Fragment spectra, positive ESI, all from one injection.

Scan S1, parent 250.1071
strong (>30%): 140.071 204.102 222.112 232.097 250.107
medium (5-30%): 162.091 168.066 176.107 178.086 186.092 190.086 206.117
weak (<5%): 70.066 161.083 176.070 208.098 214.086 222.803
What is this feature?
Peaks explained: 232.097 C13H14NO3+, 204.102 C12H14NO2+. The ion is C13H16NO4+. Estimated probability 1.00. Retention time: 1.9 min.

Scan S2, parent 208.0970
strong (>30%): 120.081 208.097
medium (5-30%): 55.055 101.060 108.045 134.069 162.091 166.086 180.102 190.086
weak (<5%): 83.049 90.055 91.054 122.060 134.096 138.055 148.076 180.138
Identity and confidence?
The ion is C11H14NO3+. Class: Carboxylic acids and derivatives. Estimated probability 1.00. Retention time: 2.0 min.

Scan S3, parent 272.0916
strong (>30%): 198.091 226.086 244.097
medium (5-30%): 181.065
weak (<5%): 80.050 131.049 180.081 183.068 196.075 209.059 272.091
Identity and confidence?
The ion is C15H14NO4+. Class: Carboxylic acids and derivatives. Estimated probability 0.99. Retention time: 2.0 min.
Ranked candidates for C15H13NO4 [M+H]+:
O=Cc1ccc2n1C(Cc1ccc(O)cc1)C(=O)OC2, p=0.10
something else, p=0.90

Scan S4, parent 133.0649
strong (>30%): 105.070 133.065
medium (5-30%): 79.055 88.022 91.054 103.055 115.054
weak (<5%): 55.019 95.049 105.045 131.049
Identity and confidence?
The ion is C9H9O+. Estimated probability 1.00. Retention time: 2.2 min.

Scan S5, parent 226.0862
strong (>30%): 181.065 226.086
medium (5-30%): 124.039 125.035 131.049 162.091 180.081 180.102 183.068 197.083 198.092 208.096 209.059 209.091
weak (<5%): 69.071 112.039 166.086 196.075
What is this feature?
Peaks explained: 198.092 C13H12NO+, 196.075 C13H10NO+, 181.065 C13H9O+, 180.081 C13H10N+, 131.049 C9H7O+, 124.039 C6H6NO2+. The ion is C14H12NO2+. Estimated probability 1.00. Retention time: 2.1 min.

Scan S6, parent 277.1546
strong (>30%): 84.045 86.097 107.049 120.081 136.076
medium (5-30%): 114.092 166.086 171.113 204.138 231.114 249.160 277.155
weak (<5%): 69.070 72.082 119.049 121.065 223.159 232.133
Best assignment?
Main product ions: 136.076 C8H10NO+, 120.081 C8H10N+. The ion is C15H21N2O3+. Estimated probability 1.00. Retention time: 2.0 min.
Ranked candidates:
Cyclo(Tyr-Leu), CC(C)CC1NC(=O)C(Cc2ccc(O)cc2)NC1=O as [M+H]+, p=0.22
CCC(C)C1NC(=O)C(Cc2ccc(O)cc2)NC1=O as [M+H]+, p=0.21
H-Leu-Tyr-OH, CC(C)CC(N)C(=O)NC(Cc1ccc(O)cc1)C(=O)O as [M+H-H2O]+, p=0.03
something else, p=0.54

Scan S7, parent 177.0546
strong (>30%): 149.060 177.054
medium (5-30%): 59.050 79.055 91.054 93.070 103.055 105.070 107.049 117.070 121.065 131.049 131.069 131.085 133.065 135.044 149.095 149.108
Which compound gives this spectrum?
Main product ions: 149.060 C9H9O2+, 131.049 C9H7O+, 121.065 C8H9O+, 107.049 C7H7O+. The ion is C10H9O3+. Estimated probability 1.00. Retention time: 2.0 min.

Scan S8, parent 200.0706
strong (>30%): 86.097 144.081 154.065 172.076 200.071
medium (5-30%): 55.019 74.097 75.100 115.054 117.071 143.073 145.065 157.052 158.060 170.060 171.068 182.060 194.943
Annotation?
Fragments: 172.076 C11H10NO+, 154.065 C11H8N+, 144.081 C10H10N+. The ion is C12H10NO2+. Estimated probability 1.00. Retention time: 2.0 min.

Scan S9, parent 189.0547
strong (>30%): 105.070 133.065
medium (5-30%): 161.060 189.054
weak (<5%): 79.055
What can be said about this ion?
The ion is C11H9O3+. Estimated probability 1.00. Retention time: 2.2 min.

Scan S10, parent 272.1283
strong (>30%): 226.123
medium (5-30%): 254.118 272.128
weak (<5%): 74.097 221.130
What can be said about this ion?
Fragment formulas: 254.118 C16H16NO2+, 226.123 C15H16NO+. Ion C16H18NO3+, likely [M+H]+ of C16H17NO3; structure open. Estimated probability 0.96. Retention time: 1.8 min.
Ranked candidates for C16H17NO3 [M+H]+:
2-[1-ethyl-6-(4-methylphenyl)-2-oxo-3-pyridinyl]acetic acid, CCn1c(-c2ccc(C)cc2)ccc(CC(=O)O)c1=O, p=0.07
O=C(O)C1(c2ccc3[nH]c4c(c3c2)COCC4)CCC1, p=0.03
something else, p=0.90

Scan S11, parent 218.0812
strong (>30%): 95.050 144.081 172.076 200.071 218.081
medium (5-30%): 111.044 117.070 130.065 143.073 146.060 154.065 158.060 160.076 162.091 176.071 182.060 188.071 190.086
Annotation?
Assigned ions: 200.071 C12H10NO2+, 172.076 C11H10NO+, 95.050 C6H7O+. The ion is C12H12NO3+. Estimated probability 0.99. Retention time: 2.0 min.

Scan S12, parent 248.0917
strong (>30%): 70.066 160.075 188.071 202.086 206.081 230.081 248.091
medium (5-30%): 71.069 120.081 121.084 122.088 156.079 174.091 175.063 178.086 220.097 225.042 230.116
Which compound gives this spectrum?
Main product ions: 206.081 C11H12NO3+, 202.086 C12H12NO2+, 188.071 C11H10NO2+. The ion is C13H14NO4+. Estimated probability 1.00. Retention time: 2.2 min.

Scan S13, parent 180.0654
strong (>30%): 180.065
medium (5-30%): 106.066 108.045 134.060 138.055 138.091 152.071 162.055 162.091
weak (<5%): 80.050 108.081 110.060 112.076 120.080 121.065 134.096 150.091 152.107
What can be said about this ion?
The ion is C9H10NO3+. Estimated probability 0.99. Retention time: 1.9 min.

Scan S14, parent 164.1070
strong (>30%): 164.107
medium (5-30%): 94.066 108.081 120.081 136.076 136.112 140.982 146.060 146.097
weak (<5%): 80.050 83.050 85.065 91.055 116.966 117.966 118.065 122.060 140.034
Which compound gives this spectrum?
The ion is C10H14NO+. Estimated probability 1.00. Retention time: 1.9 min.

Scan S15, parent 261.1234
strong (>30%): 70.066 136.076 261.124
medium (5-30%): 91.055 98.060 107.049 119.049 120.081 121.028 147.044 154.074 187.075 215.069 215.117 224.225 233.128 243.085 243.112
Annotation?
The precursor loses CO (carbon monoxide) to 233.128. Characteristic ions: 136.076 tyrosine immonium, 107.049 hydroxybenzyl, 70.066 pyrrolinium (proline/pyrrolidine immonium). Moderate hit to cyclo(tyrosyl-prolyl), O=C1C(Cc2ccc(O)cc2)N=C(O)C2CCCN12; C14H16N2O3 as [M+H]+. The formula is firmer than the structure. Retention time: 2.2 min.

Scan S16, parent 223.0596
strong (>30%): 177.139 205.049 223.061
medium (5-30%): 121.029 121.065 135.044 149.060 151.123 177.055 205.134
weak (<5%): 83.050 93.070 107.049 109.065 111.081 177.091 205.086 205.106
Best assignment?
Ion C11H11O5+, likely [M+H]+ of C11H10O5; structure open. Estimated probability 0.94. Retention time: 2.2 min.

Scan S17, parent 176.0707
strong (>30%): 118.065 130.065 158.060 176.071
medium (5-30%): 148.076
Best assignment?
Fragments: 158.060 C10H8NO+, 130.065 C9H8N+, 118.065 C8H8N+. The ion is C10H10NO2+. Estimated probability 1.00. Retention time: 2.1 min.

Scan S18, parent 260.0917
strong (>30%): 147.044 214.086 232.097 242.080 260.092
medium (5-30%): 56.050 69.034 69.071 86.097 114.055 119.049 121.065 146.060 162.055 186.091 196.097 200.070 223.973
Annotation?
Fragments: 232.097 C13H14NO3+, 147.044 C9H7O2+, 119.049 C8H7O+. The ion is C14H14NO4+. Class: Carboxylic acids and derivatives. Estimated probability 1.00. Retention time: 2.1 min.

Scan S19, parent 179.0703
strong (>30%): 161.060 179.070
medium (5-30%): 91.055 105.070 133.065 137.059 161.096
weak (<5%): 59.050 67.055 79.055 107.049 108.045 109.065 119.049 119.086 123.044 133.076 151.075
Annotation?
Peaks explained: 161.060 C10H9O2+, 133.065 C9H9O+, 105.070 C8H9+. Ion C10H11O3+, likely [M+H]+ of C10H10O3; structure open. Estimated probability 0.91. Retention time: 2.1 min.

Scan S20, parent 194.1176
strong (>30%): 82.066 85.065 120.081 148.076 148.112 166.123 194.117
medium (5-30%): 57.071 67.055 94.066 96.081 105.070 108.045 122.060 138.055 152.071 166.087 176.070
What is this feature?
Fragments: 166.123 C10H16NO+, 120.081 C8H10N+. The ion is C11H16NO2+. Estimated probability 0.99. Retention time: 1.9 min.

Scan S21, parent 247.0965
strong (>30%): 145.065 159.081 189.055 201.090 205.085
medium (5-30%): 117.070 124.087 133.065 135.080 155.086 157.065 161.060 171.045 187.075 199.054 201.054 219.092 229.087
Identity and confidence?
Level 4: C14H14O4 | [M+H]+. Retention time: 2.0 min.

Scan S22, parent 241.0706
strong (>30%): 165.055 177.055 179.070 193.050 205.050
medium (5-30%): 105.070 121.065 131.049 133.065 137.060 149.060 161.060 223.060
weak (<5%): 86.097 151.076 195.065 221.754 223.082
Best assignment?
Level 3: related to the [M+H]+ ion of Asperochrin F, CC1OC(=O)c2c(ccc(O)c2O)C1O, with +CH2O (+30.0106 Da). Formula C11H12O6, [M+H]+. The scaffold is a hypothesis. Retention time: 1.9 min.

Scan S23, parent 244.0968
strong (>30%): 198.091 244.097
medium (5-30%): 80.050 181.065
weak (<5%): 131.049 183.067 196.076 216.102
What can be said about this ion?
Main product ions: 198.091 C13H12NO+, 196.076 C13H10NO+, 181.065 C13H9O+, 80.050 C5H6N+. The ion is C14H14NO3+. Estimated probability 1.00. Retention time: 2.0 min.

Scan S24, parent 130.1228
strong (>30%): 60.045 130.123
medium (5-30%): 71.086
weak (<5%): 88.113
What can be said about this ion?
Main product ions: 71.086 C5H11+, 60.045 C2H6NO+. Ion C7H16NO+, likely [M+H]+ of C7H15NO; structure open. Estimated probability 0.97. Retention time: 2.0 min.
Ranked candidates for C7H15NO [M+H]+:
N-pentylacetamide, CCCCCNC(C)=O, p=0.07
N-(3-Methylbutyl)acetamide, CC(=O)NCCC(C)C, p=0.04
something else, p=0.89

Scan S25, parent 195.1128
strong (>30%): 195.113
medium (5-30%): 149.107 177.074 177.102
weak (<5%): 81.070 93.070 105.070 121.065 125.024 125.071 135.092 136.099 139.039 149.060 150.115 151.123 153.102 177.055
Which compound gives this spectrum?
Peaks explained: 177.102 C10H13N2O+, 149.107 C9H13N2+, 149.060 C9H9O2+, 125.071 C6H9N2O+. The ion is C10H15N2O2+. Estimated probability 1.00. Retention time: 2.2 min.

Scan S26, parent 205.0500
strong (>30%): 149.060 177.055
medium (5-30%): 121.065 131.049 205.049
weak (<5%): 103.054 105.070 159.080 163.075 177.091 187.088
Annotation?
The ion is C11H9O4+. Estimated probability 1.00. Retention time: 2.0 min.
Ranked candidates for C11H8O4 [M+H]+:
6-hydroxy-4-methyl-2-oxochromene-8-carbaldehyde, Cc1cc(=O)oc2c(C=O)cc(O)cc12, p=0.11
something else, p=0.89

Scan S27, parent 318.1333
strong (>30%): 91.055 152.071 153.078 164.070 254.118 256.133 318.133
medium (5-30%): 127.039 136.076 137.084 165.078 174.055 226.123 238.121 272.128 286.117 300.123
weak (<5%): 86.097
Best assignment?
Main product ions: 256.133 C16H18NO2+, 91.055 C7H7+. Ion C17H20NO5+, likely [M+H]+ of C17H19NO5; structure open. Estimated probability 0.99. Retention time: 2.1 min.

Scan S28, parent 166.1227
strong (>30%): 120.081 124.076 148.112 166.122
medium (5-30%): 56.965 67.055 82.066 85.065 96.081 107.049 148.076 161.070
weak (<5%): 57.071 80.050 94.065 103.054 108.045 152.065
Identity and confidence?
The ion is C10H16NO+. Estimated probability 1.00. Retention time: 2.0 min.

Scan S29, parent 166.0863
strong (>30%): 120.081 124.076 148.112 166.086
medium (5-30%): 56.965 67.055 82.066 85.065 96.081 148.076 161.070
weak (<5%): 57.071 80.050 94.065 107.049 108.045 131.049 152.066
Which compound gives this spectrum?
The ion is C9H12NO2+. Estimated probability 1.00. Retention time: 2.0 min.

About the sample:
The study covers: Botrytis cinerea, Bacillus subtilis
Instrument: Q Exactive HF
Method: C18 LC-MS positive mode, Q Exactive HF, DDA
Data set: Botrytis-Bacillus - Interaction
Keywords: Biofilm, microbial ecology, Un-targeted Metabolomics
